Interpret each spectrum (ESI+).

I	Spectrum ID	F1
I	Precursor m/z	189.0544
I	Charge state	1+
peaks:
103.0542: 81 C8H7+
105.0699: 33
131.0492: 999 C9H7O+
133.0647: 24
159.0441: 102 C10H7O2+
161.0599: 75 C10H9O2+
189.0547: 605 C11H9O3+ precursor
ID: The ion is C11H9O3+. RT 395 s.

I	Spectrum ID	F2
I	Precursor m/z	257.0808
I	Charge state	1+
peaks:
55.0547: 14 C4H7+
81.0337: 23 C5H5O+
131.0491: 100 C9H7O+
159.0441: 351 C10H7O2+
161.0596: 13 C10H9O2+
173.0597: 54 C11H9O2+
175.0390: 138 C10H7O3+
177.0547: 12 C10H9O3+
187.0389: 286 C11H7O3+
187.0750: 72 C12H11O2+
189.0546: 608 C11H9O3+
199.0390: 17 C12H7O3+
200.0466: 15
201.0548: 27 C12H9O3+
201.0908: 19 C13H13O2+
203.0338: 40 C11H7O4+
214.0626: 19
215.0702: 161 C13H11O3+
229.0860: 281 C14H13O3+
242.0573: 18
257.0808: 999 C15H13O4+ precursor
ID: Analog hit: Micromarin F | COc1ccc2ccc(=O)oc2c1CC=C(C)CO | [M+H-H2O]+ | delta +13.9793 | +O -H2. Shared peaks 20, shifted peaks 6. That gives C15H13O4+. The scaffold is a hypothesis. RT 396 s.

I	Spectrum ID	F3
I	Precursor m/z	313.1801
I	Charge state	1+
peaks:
93.0700: 223 C7H9+
95.0492: 709 C6H7O+
95.0855: 218 C7H11+
105.0699: 171 C8H9+
119.0857: 284 C9H11+
121.0651: 237 C8H9O+
133.1015: 145 C10H13+
135.0810: 322 C9H11O+
137.0595: 138 C8H9O2+
143.0860: 148 C11H11+
145.1015: 216 C11H13+
147.0806: 448 C10H11O+
159.0805: 177 C11H11O+
159.1171: 138 C12H15+
161.0962: 942 C11H13O+
171.1171: 128 C13H15+
173.0963: 377 C12H13O+
183.1161: 131 C14H15+
187.1116: 180 C13H15O+
195.1166: 145 C15H15+
199.1120: 258 C14H15O+
201.1276: 225 C14H17O+
213.1278: 523 C15H17O+
214.1339: 297
267.1749: 282 C19H23O+
277.1603: 144
295.1694: 318 C20H23O2+
313.1802: 999 C20H25O3+ precursor
ID: The ion is C20H25O3+. RT 407 s.

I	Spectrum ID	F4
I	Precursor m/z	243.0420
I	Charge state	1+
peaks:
137.0598: 137 C8H9O2+
161.0595: 26
162.0676: 125 C10H10O2+•
173.0363: 17
197.0364: 316 C10H10ClO2+
215.0471: 180 C10H12ClO3+
225.0315: 745 C11H10ClO3+
243.0421: 999 C11H12ClO4+ precursor
ID: C11H12ClO4+; most likely C11H11ClO4 as [M+H]+. No structure assigned. Likely class: Benzopyrans. RT 412 s.

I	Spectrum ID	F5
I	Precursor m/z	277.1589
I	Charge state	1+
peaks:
69.0336: 27 C4H5O+
93.0698: 39 C7H9+
131.0490: 30 C9H7O+
150.0840: 23
165.0911: 42
169.1021: 28 C13H13+
171.1172: 25 C13H15+
181.1009: 74 C14H13+
182.1086: 28 C14H14+•
183.1165: 41 C14H15+
193.1017: 39 C15H13+
195.1164: 64 C15H15+
207.1163: 75 C16H15+
219.1170: 54 C17H15+
220.1238: 29 C17H16+•
221.0958: 28 C16H13O+
221.1314: 33
230.9569: 34
234.1392: 29
235.1116: 91 C17H15O+
244.1251: 61 C19H16+•
247.1123: 80 C18H15O+
248.1210: 31
249.1260: 32
249.1643: 112 C19H21+
259.1484: 121 C20H19+
262.1357: 148 C19H18O+•
277.1586: 999 C20H21O+ precursor
ID: The ion is C20H21O+. RT 413 s.

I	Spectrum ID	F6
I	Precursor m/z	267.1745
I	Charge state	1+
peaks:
69.0338: 41 C4H5O+
70.0119: 31
95.0491: 44 C6H7O+
97.0654: 41 C6H9O+
119.0860: 53 C9H11+
145.1012: 52 C11H13+
155.0853: 45 C12H11+
157.1004: 47 C12H13+
159.1168: 92 C12H15+
169.1019: 59 C13H13+
171.1174: 116 C13H15+
173.1319: 63 C13H17+
174.1403: 50 C13H18+•
183.1172: 61 C14H15+
201.1380: 49
207.1177: 58 C16H15+
211.1123: 140 C15H15O+
225.1275: 110 C16H17O+
239.0353: 42
239.1799: 83 C18H23+
249.1640: 86 C19H21+
267.1745: 999 C19H23O+ precursor
ID: The ion is C19H23O+. Likely class: Prenol lipids. RT 414 s.

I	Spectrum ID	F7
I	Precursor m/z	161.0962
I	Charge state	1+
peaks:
59.0833: 9
69.0339: 66 C4H5O+
91.0541: 36 C7H7+
93.0698: 15 C7H9+
95.0489: 13 C6H7O+
105.0699: 189 C8H9+
119.0855: 44 C9H11+
121.0648: 56 C8H9O+
128.0627: 51 C10H8+•
133.0649: 37 C9H9O+
133.1013: 201 C10H13+
138.0341: 13
143.0856: 112 C11H11+
146.0726: 137 C10H10O+•
161.0962: 999 C11H13O+ precursor
ID: The ion is C11H13O+. RT 415 s.

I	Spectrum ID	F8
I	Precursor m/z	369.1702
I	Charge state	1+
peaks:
136.0519: 75
151.0754: 999 C9H11O2+
165.0908: 99 C10H13O2+
174.0679: 66
179.0703: 122 C10H11O3+
188.0836: 56
189.0909: 248 C12H13O2+
191.0708: 70 C11H11O3+
193.0857: 44 C11H13O3+
201.0909: 181 C13H13O2+
203.1069: 149 C13H15O2+
231.1015: 126 C14H15O3+
268.1097: 198 C17H16O3+•
284.1031: 142
289.1234: 79 C20H17O2+
293.1173: 49 C19H17O3+
298.1198: 194 C18H18O4+•
299.1280: 334 C18H19O4+
305.1180: 137 C20H17O3+
311.1274: 194 C19H19O4+
319.1317: 99
320.1407: 335 C21H20O3+•
321.1140: 44
324.1363: 84
336.1342: 102
339.1589: 67 C21H23O4+
351.1596: 288 C22H23O4+
369.1693: 288 C22H25O5+ precursor
ID: C22H26O6, seen as [M+H-H2O]+. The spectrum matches eudesmin, c1(OC)cc(C2OCC3C(c4ccc(OC)c(OC)c4)OCC23)ccc1OC (MSI level 2). (Furanoid lignans). RT 422 s.

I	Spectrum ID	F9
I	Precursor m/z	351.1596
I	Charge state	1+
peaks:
90.9765: 51
135.1059: 30
166.9342: 35
206.9025: 37
255.8049: 35
277.1232: 74 C19H17O2+
289.1222: 123 C20H17O2+
293.1186: 46
304.1086: 39
305.1174: 344 C20H17O3+
319.1328: 312 C21H19O3+
320.1410: 720 C21H20O3+•
321.1113: 105 C20H17O4+
336.1361: 180 C21H20O4+•
351.1596: 999 C22H23O4+ precursor
ID: The ion is C22H23O4+. RT 423 s.

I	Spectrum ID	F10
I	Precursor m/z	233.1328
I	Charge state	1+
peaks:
71.0243: 39
84.9595: 50
90.0444: 35
91.0543: 999 C7H7+
105.0700: 128 C8H9+
117.0701: 59 C9H9+
129.0699: 915 C10H9+
155.0858: 202 C12H11+
167.0864: 74 C13H11+
184.9713: 38
191.0856: 46 C15H11+
206.8406: 39
233.1333: 669 C18H17+ precursor
ID: The ion is C18H17+. RT 425 s.

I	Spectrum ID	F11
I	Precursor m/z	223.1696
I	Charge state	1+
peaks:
69.0703: 159 C5H9+
71.0494: 730 C4H7O+
93.0697: 185 C7H9+
95.0857: 248 C7H11+
97.1012: 84 C7H13+
107.0856: 463 C8H11+
109.0649: 126 C7H9O+
109.1014: 233 C8H13+
121.1010: 298 C9H13+
123.1168: 93 C9H15+
127.0754: 131 C7H11O2+
135.0807: 109 C9H11O+
135.1170: 209 C10H15+
145.1013: 150 C11H13+
147.1169: 139 C11H15+
149.0964: 170 C10H13O+
149.1324: 361 C11H17+
153.1276: 467 C10H17O+
163.1485: 137 C12H19+
167.1058: 112 C10H15O2+
176.9808: 199
177.1638: 148 C13H21+
180.0264: 97
187.1489: 129 C14H19+
189.0305: 424
199.9968: 256
205.1588: 504 C14H21O+
223.1694: 999 C14H23O2+ precursor
ID: The ion is C14H23O2+. RT 427 s.

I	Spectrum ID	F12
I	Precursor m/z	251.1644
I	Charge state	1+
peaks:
69.0338: 202 C4H5O+
69.0702: 121 C5H9+
71.0495: 355 C4H7O+
83.0856: 156 C6H11+
93.0698: 227 C7H9+
95.0856: 162 C7H11+
107.0855: 341 C8H11+
119.0854: 126 C9H11+
121.0649: 253 C8H9O+
121.1010: 459 C9H13+
135.1167: 221 C10H15+
145.1011: 217 C11H13+
149.0964: 168 C10H13O+
149.1331: 122 C11H17+
153.1276: 288 C10H17O+
163.1116: 624 C11H15O+
173.0961: 111 C12H13O+
173.1320: 143 C13H17+
177.1638: 104 C13H21+
187.1481: 191 C14H19+
191.1066: 576 C12H15O2+
191.1432: 169 C13H19O+
205.1584: 456 C14H21O+
208.1094: 389 C12H16O3+•
209.1167: 280 C12H17O3+
223.1695: 999 C14H23O2+
233.1535: 460 C15H21O2+
251.1650: 751 C15H23O3+ precursor
ID: The ion is C15H23O3+. Likely class: Prenol lipids. RT 428 s.

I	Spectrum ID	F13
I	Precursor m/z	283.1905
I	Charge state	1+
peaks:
57.9126: 39
71.0494: 53 C4H7O+
107.0855: 59 C8H11+
113.0601: 36
121.0651: 55 C8H9O+
121.1008: 47 C9H13+
135.1170: 54 C10H15+
145.1008: 80 C11H13+
153.1274: 74 C10H17O+
163.1120: 120 C11H15O+
169.9043: 37
173.1324: 36
177.0932: 47
182.1588: 35
191.1069: 67
191.1433: 65 C13H19O+
205.1590: 139 C14H21O+
209.1178: 59 C12H17O3+
223.1694: 999 C14H23O2+
233.1537: 95 C15H21O2+
251.1639: 254 C15H23O3+
265.1794: 68 C16H25O3+
283.1912: 58 C16H27O4+ precursor
ID: C16H27O4+; most likely C16H26O4 as [M+H]+. No structure assigned. RT 429 s.

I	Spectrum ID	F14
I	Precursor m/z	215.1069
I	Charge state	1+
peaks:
84.9599: 48
91.0542: 24
105.0701: 34
128.0621: 26
129.0699: 118 C10H9+
141.0700: 79 C11H9+
143.0857: 143 C11H11+
153.0701: 23
154.0777: 160 C12H10+•
167.0857: 27
169.1013: 999 C13H13+
171.1169: 63 C13H15+
173.0598: 21
176.9390: 60
179.0857: 34
187.1122: 31
197.0962: 113 C14H13O+
204.9337: 32
215.1069: 384 C14H15O2+ precursor
ID: The ion is C14H15O2+. RT 440 s.

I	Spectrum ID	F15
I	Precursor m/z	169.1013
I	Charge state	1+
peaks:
91.0541: 12
115.0541: 23 C9H7+
128.0621: 38
129.0700: 57 C10H9+
141.0699: 213 C11H9+
152.0620: 19
153.0701: 92 C12H9+
154.0778: 567 C12H10+•
167.0858: 33
169.1013: 999 C13H13+ precursor
ID: The ion is C13H13+. RT 440 s.

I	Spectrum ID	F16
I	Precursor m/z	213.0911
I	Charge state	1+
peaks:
84.9595: 50
85.0759: 28
88.0757: 26
109.0282: 29
112.1119: 77
115.0541: 28
128.0623: 38
129.0697: 140 C10H9+
129.1383: 54
141.0698: 95 C11H9+
142.0776: 237 C11H10+•
143.0854: 84 C11H11+
148.9685: 30
152.0618: 79
153.0698: 40 C12H9+
154.0780: 93
155.0858: 39
157.0642: 39
157.1013: 205 C12H13+
165.0700: 50 C13H9+
167.0856: 999 C13H11+
169.0643: 45 C12H9O+
169.1006: 93 C13H13+
170.0722: 77
171.0799: 50 C12H11O+
185.0961: 473 C13H13O+
195.0800: 153 C14H11O+
213.0906: 807 C14H13O2+ precursor
ID: The ion is C14H13O2+. RT 441 s.

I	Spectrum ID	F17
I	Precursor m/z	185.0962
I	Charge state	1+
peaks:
84.9598: 37
91.0543: 20
115.0542: 70 C9H7+
128.0620: 93 C10H8+•
129.0699: 317 C10H9+
131.0856: 356 C10H11+
141.0698: 125 C11H9+
142.0778: 887 C11H10+•
143.0856: 153 C11H11+
152.0619: 51
153.0700: 57 C12H9+
155.0856: 251 C12H11+
156.0932: 87
157.0656: 22
157.1013: 674 C12H13+
165.0703: 33
167.0858: 251 C13H11+
170.0728: 112 C12H10O+•
170.1090: 23
185.0962: 999 C13H13O+ precursor
ID: The ion is C13H13O+. Co-elutes with F16, which gives this ion as a fragment: possibly formed in the source. RT 441 s.

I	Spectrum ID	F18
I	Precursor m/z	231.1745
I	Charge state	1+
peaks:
55.0546: 78 C4H7+
57.0702: 54 C4H9+
67.0544: 61 C5H7+
69.0701: 53 C5H9+
85.1013: 91 C6H13+
91.0542: 114 C7H7+
93.0697: 62 C7H9+
105.0698: 131 C8H9+
112.1122: 105
113.0961: 56 C7H13O+
117.0699: 256 C9H9+
119.0857: 148 C9H11+
129.0699: 285 C10H9+
129.1384: 121
131.0856: 195 C10H11+
133.0647: 431 C9H9O+
133.1013: 60 C10H13+
143.0856: 303 C11H11+
145.1006: 72 C11H13+
147.0804: 270 C10H11O+
157.1015: 83 C12H13+
161.0958: 94 C11H13O+
171.1169: 56 C13H15+
189.1635: 114 C14H21+
199.0517: 62
208.0576: 100
213.1644: 116 C16H21+
231.1744: 999 C16H23O+ precursor
ID: The ion is C16H23O+. RT 455 s.

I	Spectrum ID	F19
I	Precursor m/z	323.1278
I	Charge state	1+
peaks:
67.0547: 37 C5H7+
95.0489: 71 C6H7O+
105.0695: 45 C8H9+
107.0850: 29 C8H11+
119.0857: 45 C9H11+
121.0648: 37 C8H9O+
133.1005: 24 C10H13+
135.0440: 362 C8H7O2+
135.1064: 23
143.0856: 43 C11H11+
147.0803: 59 C10H11O+
159.0804: 86 C11H11O+
161.0959: 146 C11H13O+
163.0387: 27 C9H7O3+
171.0808: 136 C12H11O+
175.0741: 25
180.1173: 25
189.0538: 102 C11H9O3+
189.0907: 195 C12H13O2+
215.0696: 92 C13H11O3+
227.0704: 539 C14H11O3+
255.0654: 182 C15H11O4+
279.1008: 33 C18H15O3+
281.1164: 79 C18H17O3+
293.1165: 82 C19H17O3+
295.1320: 75 C19H19O3+
305.1174: 147 C20H17O3+
323.1273: 999 C20H19O4+ precursor
ID: The ion is C20H19O4+. RT 457 s.

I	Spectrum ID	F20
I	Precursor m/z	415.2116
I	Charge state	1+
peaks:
300.0989: 30
313.1065: 61 C18H17O5+
315.1227: 93 C18H19O5+
322.1550: 72
327.1233: 53 C19H19O5+
328.1302: 186 C19H20O5+•
329.1029: 33 C18H17O6+
331.1174: 110 C18H19O6+
332.1249: 105 C18H20O6+•
337.1444: 47 C21H21O4+
338.1507: 177 C21H22O4+•
341.1743: 49 C21H25O4+
342.1466: 197 C20H22O5+•
344.1250: 65
345.1333: 81 C19H21O6+
346.1408: 329 C19H22O6+•
352.1673: 40
353.1359: 36
353.1751: 201 C22H25O4+
358.1413: 37
359.1483: 139 C20H23O6+
369.1696: 330 C22H25O5+
373.1642: 123 C21H25O6+
383.1852: 32 C23H27O5+
384.1931: 999 C23H28O5+•
385.1632: 69 C22H25O6+
400.1877: 224 C23H28O6+•
415.2113: 620 C24H31O6+ precursor
ID: [M+H-H2O]+ of Schizandrin (C24H32O7); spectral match. COc1cc2c(c(OC)c1OC)-c1c(cc(OC)c(OC)c1OC)CC(C)(O)C(C)C2. Compound class: Tannins. RT 460 s.

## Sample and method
MS platform: Q Exactive
Material: NIH natural products library pooled plates 8, 10, 18, 20, 28
Method: ddMS2 collision energy 10 eV with in-source fragmentation
Run type: standard
Title: IIN - Benchmarking dataset - NIH Natural Products - Dilutions and in-source fragmentation experiments
